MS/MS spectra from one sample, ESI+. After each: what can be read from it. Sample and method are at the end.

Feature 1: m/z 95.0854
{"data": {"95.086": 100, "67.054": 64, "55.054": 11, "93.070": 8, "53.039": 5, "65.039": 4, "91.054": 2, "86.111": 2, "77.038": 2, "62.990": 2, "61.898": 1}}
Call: Ion formula C7H11+; adduct and structure open. (p = 1.00). Elutes at 11.7 min.
Peak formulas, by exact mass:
  95.086 = C7H11+ precursor
  67.054 = C5H7+ (loss of C2H4)
  65.039 = C5H5+ (loss of C2H6)
  55.054 = C4H7+ (loss of C3H4)
  53.039 = C4H5+ (loss of C3H6)

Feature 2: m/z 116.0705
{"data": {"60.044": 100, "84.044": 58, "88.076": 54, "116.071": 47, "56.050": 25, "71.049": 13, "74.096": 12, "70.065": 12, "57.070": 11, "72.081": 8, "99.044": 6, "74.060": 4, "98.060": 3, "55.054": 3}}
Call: Ion formula C5H10NO2+; adduct and structure open. (p = 1.00). Elutes at 11.7 min.
Peak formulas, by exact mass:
  116.071 = C5H10NO2+ precursor
  99.044 = C5H7O2+ (loss of NH3)
  88.076 = C4H10NO+ (loss of CO)
  84.044 = C4H6NO+ (loss of CH4O)
  72.081 = C4H10N+ (loss of CO2)
  71.049 = C4H7O+ (loss of CH3NO)
  70.065 = C4H8N+ (loss of CH2O2)
  60.044 = C2H6NO+ (loss of C3H4O)
  57.070 = C4H9+ (loss of CHNO2)
  56.050 = C3H6N+ (loss of C2H4O2)

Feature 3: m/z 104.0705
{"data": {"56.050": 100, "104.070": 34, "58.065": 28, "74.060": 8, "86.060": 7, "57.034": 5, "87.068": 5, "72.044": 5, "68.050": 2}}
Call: Ion formula C4H10NO2+; adduct and structure open. May be an in-source fragment. (p = 1.00). Elutes at 11.8 min.
Peak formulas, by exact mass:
  104.070 = C4H10NO2+ precursor
  86.060 = C4H8NO+ (loss of H2O)
  74.060 = C3H8NO+ (loss of CH2O)
  72.044 = C3H6NO+ (loss of CH4O)
  58.065 = C3H8N+ (loss of CH2O2)
  57.034 = C3H5O+ (loss of CH5NO)
  56.050 = C3H6N+ (loss of CH4O2)

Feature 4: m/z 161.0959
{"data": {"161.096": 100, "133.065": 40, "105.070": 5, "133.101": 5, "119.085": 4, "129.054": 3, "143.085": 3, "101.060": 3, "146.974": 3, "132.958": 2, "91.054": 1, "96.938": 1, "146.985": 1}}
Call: Ion formula C11H13O+; adduct and structure open. (p = 1.00). Elutes at 11.8 min.
Peak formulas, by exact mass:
  161.096 = C11H13O+ precursor
  143.085 = C11H11+ (loss of H2O)
  133.101 = C10H13+ (loss of CO)
  133.065 = C9H9O+ (loss of C2H4)
  119.085 = C9H11+ (loss of C2H2O)
  105.070 = C8H9+ (loss of C3H4O)

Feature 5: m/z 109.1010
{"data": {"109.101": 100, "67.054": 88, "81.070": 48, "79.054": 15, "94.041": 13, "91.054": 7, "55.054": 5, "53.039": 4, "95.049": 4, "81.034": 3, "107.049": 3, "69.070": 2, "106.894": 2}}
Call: Ion formula C8H13+; adduct and structure open. (p = 1.00). Elutes at 11.8 min.
Peak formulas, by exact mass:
  109.101 = C8H13+ precursor
  81.070 = C6H9+ (loss of C2H4)
  79.054 = C6H7+ (loss of C2H6)
  67.054 = C5H7+ (loss of C3H6)
  55.054 = C4H7+ (loss of C4H6)
  53.039 = C4H5+ (loss of C4H8)

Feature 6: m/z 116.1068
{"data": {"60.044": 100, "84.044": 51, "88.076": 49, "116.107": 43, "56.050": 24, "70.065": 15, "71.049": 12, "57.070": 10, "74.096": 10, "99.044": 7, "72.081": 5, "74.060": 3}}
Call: Ion formula C6H14NO+; adduct and structure open. (p = 1.00). Elutes at 11.8 min.
Peak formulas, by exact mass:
  116.107 = C6H14NO+ precursor
  88.076 = C4H10NO+ (loss of C2H4)
  74.096 = C4H12N+ (loss of C2H2O)
  72.081 = C4H10N+ (loss of C2H4O)
  71.049 = C4H7O+ (loss of C2H7N)
  70.065 = C4H8N+ (loss of C2H6O)
  60.044 = C2H6NO+ (loss of C4H8)
  57.070 = C4H9+ (loss of C2H5NO)
  56.050 = C3H6N+ (loss of C3H8O)

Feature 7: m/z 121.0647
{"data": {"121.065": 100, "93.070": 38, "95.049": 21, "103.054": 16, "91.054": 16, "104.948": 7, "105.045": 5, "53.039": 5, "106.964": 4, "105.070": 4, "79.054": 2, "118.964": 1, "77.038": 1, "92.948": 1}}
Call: Ion formula C8H9O+; adduct and structure open. (p = 1.00). Elutes at 11.8 min.
Peak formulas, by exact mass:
  121.065 = C8H9O+ precursor
  103.054 = C8H7+ (loss of H2O)
  95.049 = C6H7O+ (loss of C2H2)
  93.070 = C7H9+ (loss of CO)
  91.054 = C7H7+ (loss of CH2O)
  79.054 = C6H7+ (loss of C2H2O)
  53.039 = C4H5+ (loss of C4H4O)

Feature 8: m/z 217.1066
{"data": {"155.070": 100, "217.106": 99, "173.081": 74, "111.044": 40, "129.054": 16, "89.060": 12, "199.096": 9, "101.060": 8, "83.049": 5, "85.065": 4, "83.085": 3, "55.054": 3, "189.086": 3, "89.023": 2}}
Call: Ion formula C10H17O5+; adduct and structure open. (p = 0.99). Elutes at 11.8 min.
Peak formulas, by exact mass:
  217.106 = C10H17O5+ precursor
  199.096 = C10H15O4+ (loss of H2O)
  173.081 = C8H13O4+ (loss of C2H4O)
  155.070 = C8H11O3+ (loss of C2H6O2)
  129.054 = C6H9O3+ (loss of C4H8O2)
  111.044 = C6H7O2+
  101.060 = C5H9O2+
  89.060 = C4H9O2+
  83.049 = C5H7O+

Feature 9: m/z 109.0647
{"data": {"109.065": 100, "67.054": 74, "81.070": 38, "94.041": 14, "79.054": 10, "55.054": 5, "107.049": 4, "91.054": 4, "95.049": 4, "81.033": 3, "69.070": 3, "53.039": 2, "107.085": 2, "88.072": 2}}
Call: Ion formula C7H9O+; adduct and structure open. (p = 1.00). Elutes at 11.9 min.
Peak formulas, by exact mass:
  109.065 = C7H9O+ precursor
  95.049 = C6H7O+ (loss of CH2)
  94.041 = C6H6O+•
  91.054 = C7H7+ (loss of H2O)
  81.070 = C6H9+ (loss of CO)
  81.033 = C5H5O+ (loss of C2H4)
  79.054 = C6H7+ (loss of CH2O)
  67.054 = C5H7+ (loss of C2H2O)
  55.054 = C4H7+ (loss of C3H2O)

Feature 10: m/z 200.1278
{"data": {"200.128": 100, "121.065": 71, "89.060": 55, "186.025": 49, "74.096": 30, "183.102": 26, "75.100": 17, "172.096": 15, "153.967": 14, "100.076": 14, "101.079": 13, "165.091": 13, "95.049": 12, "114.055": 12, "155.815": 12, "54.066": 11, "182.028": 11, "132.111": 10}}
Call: Ion formula C10H18NO3+; adduct and structure open. Likely class: Phenol ethers. (p = 0.99). Elutes at 11.9 min.
Peak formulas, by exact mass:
  200.128 = C10H18NO3+ precursor
  183.102 = C10H15O3+ (loss of NH3)
  172.096 = C8H14NO3+ (loss of C2H4)
  165.091 = C10H13O2+ (loss of H2O + NH3)
  121.065 = C8H9O+ (loss of C2H9NO2)
  95.049 = C6H7O+
  89.060 = C4H9O2+

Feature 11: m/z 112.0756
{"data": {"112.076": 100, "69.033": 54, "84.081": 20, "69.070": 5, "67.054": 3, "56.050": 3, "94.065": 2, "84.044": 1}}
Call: Ion formula C6H10NO+; adduct and structure open. (p = 1.00). Elutes at 11.9 min.
Peak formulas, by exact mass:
  112.076 = C6H10NO+ precursor
  94.065 = C6H8N+ (loss of H2O)
  84.081 = C5H10N+ (loss of CO)
  69.070 = C5H9+ (loss of HNCO)
  69.033 = C4H5O+ (loss of C2H5N)
  67.054 = C5H7+ (loss of CH3NO)
  56.050 = C3H6N+ (loss of C3H4O)

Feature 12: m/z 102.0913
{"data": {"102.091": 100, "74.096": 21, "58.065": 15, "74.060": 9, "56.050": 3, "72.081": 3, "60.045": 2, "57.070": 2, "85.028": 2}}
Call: Ion formula C5H12NO+; adduct and structure open. (p = 1.00). Elutes at 11.9 min.
Peak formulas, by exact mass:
  102.091 = C5H12NO+ precursor
  74.096 = C4H12N+ (loss of CO)
  74.060 = C3H8NO+ (loss of C2H4)
  72.081 = C4H10N+ (loss of CH2O)
  60.045 = C2H6NO+ (loss of C3H6)
  58.065 = C3H8N+ (loss of C2H4O)
  57.070 = C4H9+ (loss of CH3NO)
  56.050 = C3H6N+ (loss of C2H6O)

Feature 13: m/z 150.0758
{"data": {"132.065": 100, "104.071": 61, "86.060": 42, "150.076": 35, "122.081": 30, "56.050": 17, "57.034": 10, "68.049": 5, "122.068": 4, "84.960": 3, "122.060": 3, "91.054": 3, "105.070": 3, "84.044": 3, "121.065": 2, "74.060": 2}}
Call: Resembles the [M+H]+ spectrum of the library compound (CCNC(C(=O)O)C(C)O, m/z 148.0968); the precursor differs by +O -CH2. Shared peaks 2, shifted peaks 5. So [M+H]+ of C5H11NO4. Treat the relationship as a lead only. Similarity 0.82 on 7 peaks. Elutes at 11.9 min.
Peak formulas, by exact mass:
  150.076 = C5H12NO4+ precursor
  132.065 = C5H10NO3+ (loss of H2O)
  104.071 = C4H10NO2+ (loss of CH2O2)
  86.060 = C4H8NO+ (loss of CH2O2 + H2O)
  74.060 = C3H8NO+ (loss of C2H4O3)
  56.050 = C3H6N+ (loss of C2H6O4)

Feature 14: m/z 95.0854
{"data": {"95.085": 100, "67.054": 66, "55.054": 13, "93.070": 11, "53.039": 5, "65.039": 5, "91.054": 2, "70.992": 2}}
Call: Ion formula C7H11+; adduct and structure open. (p = 1.00). Elutes at 11.9 min.
Peak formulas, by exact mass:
  95.085 = C7H11+ precursor
  67.054 = C5H7+ (loss of C2H4)
  65.039 = C5H5+ (loss of C2H6)
  55.054 = C4H7+ (loss of C3H4)
  53.039 = C4H5+ (loss of C3H6)

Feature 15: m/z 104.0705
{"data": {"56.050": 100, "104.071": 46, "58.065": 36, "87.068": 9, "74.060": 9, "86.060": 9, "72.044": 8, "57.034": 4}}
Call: Ion formula C4H10NO2+; adduct and structure open. May be an in-source fragment. (p = 1.00). Elutes at 11.9 min.
Peak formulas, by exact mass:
  104.071 = C4H10NO2+ precursor
  86.060 = C4H8NO+ (loss of H2O)
  74.060 = C3H8NO+ (loss of CH2O)
  72.044 = C3H6NO+ (loss of CH4O)
  58.065 = C3H8N+ (loss of CH2O2)
  57.034 = C3H5O+ (loss of CH5NO)
  56.050 = C3H6N+ (loss of CH4O2)

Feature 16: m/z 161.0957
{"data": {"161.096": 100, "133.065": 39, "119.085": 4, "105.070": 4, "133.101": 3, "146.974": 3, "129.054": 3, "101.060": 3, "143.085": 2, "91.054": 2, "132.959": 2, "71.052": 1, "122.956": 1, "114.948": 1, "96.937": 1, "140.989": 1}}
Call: Ion formula C11H13O+; adduct and structure open. (p = 1.00). Elutes at 11.9 min.
Peak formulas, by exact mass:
  161.096 = C11H13O+ precursor
  143.085 = C11H11+ (loss of H2O)
  133.101 = C10H13+ (loss of CO)
  133.065 = C9H9O+ (loss of C2H4)
  119.085 = C9H11+ (loss of C2H2O)
  105.070 = C8H9+ (loss of C3H4O)
  91.054 = C7H7+ (loss of C4H6O)

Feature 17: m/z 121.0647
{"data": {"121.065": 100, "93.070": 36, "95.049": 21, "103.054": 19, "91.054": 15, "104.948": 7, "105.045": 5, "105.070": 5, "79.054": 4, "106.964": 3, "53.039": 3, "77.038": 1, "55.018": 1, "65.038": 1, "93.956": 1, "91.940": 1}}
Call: Ion formula C8H9O+; adduct and structure open. (p = 1.00). Elutes at 12.0 min.
Peak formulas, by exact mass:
  121.065 = C8H9O+ precursor
  103.054 = C8H7+ (loss of H2O)
  95.049 = C6H7O+ (loss of C2H2)
  93.070 = C7H9+ (loss of CO)
  91.054 = C7H7+ (loss of CH2O)
  79.054 = C6H7+ (loss of C2H2O)
  53.039 = C4H5+ (loss of C4H4O)

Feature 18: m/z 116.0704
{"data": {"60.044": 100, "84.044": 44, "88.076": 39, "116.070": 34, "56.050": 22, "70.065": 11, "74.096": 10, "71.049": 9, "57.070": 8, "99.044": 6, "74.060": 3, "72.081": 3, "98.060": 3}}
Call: Ion formula C5H10NO2+; adduct and structure open. (p = 1.00). Elutes at 12.0 min.
Peak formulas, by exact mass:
  116.070 = C5H10NO2+ precursor
  99.044 = C5H7O2+ (loss of NH3)
  88.076 = C4H10NO+ (loss of CO)
  84.044 = C4H6NO+ (loss of CH4O)
  71.049 = C4H7O+ (loss of CH3NO)
  70.065 = C4H8N+ (loss of CH2O2)
  60.044 = C2H6NO+ (loss of C3H4O)
  57.070 = C4H9+ (loss of CHNO2)
  56.050 = C3H6N+ (loss of C2H4O2)

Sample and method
Acquired on: Q Exactive HF
This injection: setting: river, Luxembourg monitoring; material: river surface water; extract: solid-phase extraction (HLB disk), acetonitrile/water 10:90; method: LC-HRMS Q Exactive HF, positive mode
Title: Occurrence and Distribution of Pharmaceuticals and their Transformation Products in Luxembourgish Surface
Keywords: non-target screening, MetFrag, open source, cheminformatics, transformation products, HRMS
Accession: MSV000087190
